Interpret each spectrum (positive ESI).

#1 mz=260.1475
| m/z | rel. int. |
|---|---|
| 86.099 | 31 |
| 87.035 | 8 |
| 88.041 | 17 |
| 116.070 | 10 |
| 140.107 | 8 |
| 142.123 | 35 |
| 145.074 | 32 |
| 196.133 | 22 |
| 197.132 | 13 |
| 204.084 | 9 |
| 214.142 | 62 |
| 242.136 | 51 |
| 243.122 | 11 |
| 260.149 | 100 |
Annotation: Ion formula probably C12H22NO5+. Elutes at 32 s.
Peak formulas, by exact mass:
  88.041 = C3H6NO2+
  116.070 = C5H10NO2+
  140.107 = C8H14NO+
  142.123 = C8H16NO+
  196.133 = C11H18NO2+ (loss of CH2O2 + H2O)
  204.084 = C8H14NO5+ (loss of C4H8)
  214.142 = C11H20NO3+ (loss of CH2O2)
  242.136 = C12H20NO4+ (loss of H2O)
  243.122 = C12H19O5+ (loss of NH3)
  260.149 = precursor

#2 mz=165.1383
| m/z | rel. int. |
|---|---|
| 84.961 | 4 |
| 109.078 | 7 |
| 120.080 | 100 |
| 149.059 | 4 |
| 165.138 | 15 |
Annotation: Ion C10H17N2+, likely [M+H]+ of C10H16N2; structure open. Elutes at 38 s.
Peak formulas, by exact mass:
  120.080 = C8H10N+ (loss of C2H7N)
  165.138 = precursor

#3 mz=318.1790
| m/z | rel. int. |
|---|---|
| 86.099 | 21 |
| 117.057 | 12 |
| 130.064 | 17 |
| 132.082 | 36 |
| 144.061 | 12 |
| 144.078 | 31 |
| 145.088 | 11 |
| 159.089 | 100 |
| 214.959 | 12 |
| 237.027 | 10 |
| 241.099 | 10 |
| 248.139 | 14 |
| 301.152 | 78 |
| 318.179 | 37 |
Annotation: Ion C17H24N3O3+, likely [M+H]+ of C17H23N3O3; structure open. Elutes at 165 s.
Structure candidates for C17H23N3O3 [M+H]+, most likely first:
  tryptophylisoleucine, CCC(C)C(NC(=O)C(N)Cc1c[nH]c2ccccc12)C(=O)O, p=30%
  CC(C)CC(NC(=O)C(N)Cc1c[nH]c2ccccc12)C(=O)O, p=22%
  something else, p=48%
Peak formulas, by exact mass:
  130.064 = C9H8N+
  132.082 = C9H10N+
  241.099 = C14H13N2O2+ (loss of C3H11NO)
  248.139 = C13H18N3O2+ (loss of C4H6O)
  301.152 = C17H21N2O3+ (loss of NH3)
  318.179 = precursor

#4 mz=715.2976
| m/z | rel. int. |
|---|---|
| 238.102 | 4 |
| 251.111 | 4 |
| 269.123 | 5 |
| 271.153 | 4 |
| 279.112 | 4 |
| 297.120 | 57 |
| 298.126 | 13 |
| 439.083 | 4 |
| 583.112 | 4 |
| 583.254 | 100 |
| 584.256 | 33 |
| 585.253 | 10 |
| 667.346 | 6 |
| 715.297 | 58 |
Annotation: Ion C38H43N4O10+, likely [M+H]+ of C38H42N4O10; structure open. Elutes at 259 s.
Peak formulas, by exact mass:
  238.102 = C7H16N3O6+
  279.112 = C17H15N2O2+
  583.254 = C33H35N4O6+
  715.297 = precursor

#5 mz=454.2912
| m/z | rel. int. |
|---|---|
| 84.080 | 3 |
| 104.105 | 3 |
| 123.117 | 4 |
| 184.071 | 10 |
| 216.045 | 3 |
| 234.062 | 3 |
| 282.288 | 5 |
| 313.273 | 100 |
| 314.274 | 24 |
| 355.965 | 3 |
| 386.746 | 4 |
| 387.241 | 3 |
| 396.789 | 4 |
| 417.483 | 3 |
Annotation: Composition C21H45NO7P+; not identified further. Elutes at 343 s.
Peak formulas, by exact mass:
  184.071 = C5H15NO4P+
  313.273 = C19H37O3+

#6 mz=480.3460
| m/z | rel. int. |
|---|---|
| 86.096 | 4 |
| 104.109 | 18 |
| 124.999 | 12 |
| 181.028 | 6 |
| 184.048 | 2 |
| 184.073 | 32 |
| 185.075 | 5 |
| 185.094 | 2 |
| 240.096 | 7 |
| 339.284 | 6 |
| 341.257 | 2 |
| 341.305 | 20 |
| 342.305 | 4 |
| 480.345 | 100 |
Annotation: Ion C24H51NO6P+, likely [M+H]+ of C24H50NO6P; structure open. Elutes at 386 s.
Peak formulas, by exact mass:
  86.096 = C5H12N+
  104.109 = C5H14NO+
  124.999 = C2H6O4P+
  184.073 = C5H15NO4P+
  240.096 = C8H19NO5P+
  341.305 = C21H41O3+
  480.345 = precursor

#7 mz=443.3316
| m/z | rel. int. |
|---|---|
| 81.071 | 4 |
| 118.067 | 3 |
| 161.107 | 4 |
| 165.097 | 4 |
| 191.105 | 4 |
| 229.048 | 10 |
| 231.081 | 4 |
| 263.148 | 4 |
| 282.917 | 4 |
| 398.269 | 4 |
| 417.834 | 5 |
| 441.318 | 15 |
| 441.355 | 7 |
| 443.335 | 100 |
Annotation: Unknown. Elutes at 397 s.

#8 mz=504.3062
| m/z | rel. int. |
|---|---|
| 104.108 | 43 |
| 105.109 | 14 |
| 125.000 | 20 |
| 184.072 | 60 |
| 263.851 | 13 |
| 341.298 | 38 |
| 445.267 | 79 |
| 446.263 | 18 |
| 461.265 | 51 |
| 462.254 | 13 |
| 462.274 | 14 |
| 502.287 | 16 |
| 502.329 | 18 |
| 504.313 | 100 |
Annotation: Fragments are those of a lysophosphatidylcholine. Mass fits LPC 17:3, C25H46NO7P, as [M+H]+. Double-bond position and branching are not determined. Elutes at 398 s.
Peak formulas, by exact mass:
  104.108 = C5H14NO+
  125.000 = C2H6O4P+
  184.072 = C5H15NO4P+
  445.267 = C23H42O6P+ (loss of C2H5NO)
  446.263 = C22H41NO6P+ (loss of C3H6O)
  461.265 = C23H42O7P+ (loss of C2H5N)
  504.313 = precursor

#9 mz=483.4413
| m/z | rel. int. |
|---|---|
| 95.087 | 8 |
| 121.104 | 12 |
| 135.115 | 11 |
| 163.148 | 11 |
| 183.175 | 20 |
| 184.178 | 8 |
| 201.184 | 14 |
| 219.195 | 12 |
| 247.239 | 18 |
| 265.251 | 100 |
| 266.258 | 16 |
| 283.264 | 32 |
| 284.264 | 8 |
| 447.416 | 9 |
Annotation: Ion C30H59O4+, likely [M+H]+ of C30H58O4; structure open. Elutes at 569 s.
Structure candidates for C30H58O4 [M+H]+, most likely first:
  10-dodecanoyloxyoctadecanoic acid, CCCCCCCCCCCC(=O)OC(CCCCCCCC)CCCCCCCCC(=O)O, p=16%
  12-dodecanoyloxyoctadecanoic acid, CCCCCCCCCCCC(=O)OC(CCCCCC)CCCCCCCCCCC(=O)O, p=8%
  11-dodecanoyloxyoctadecanoic acid, CCCCCCCCCCCC(=O)OC(CCCCCCC)CCCCCCCCCC(=O)O, p=4%
  FAHFA 30:0, CCCCCCCCCCCC(=O)OC(CCCCCCCCC)CCCCCCCC(=O)O, p=4%
  13-dodecanoyloxyoctadecanoic acid, CCCCCCCCCCCC(=O)OC(CCCCC)CCCCCCCCCCCC(=O)O, p=3%
  something else, p=65%
Peak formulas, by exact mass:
  135.115 = C10H15+
  163.148 = C12H19+
  183.175 = C12H23O+
  201.184 = C12H25O2+
  219.195 = C12H27O3+
  247.239 = C18H31+
  265.251 = C18H33O+
  283.264 = C18H35O2+
  447.416 = C30H55O2+ (loss of 2 H2O)

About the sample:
Source: Homo sapiens
MS platform: impact
Clinical group: healthy
Method: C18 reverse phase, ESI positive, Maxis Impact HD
Material: feces
Extract: ethanol-water (9:1)
Time: day 6
Dataset: Malawi Legume Study
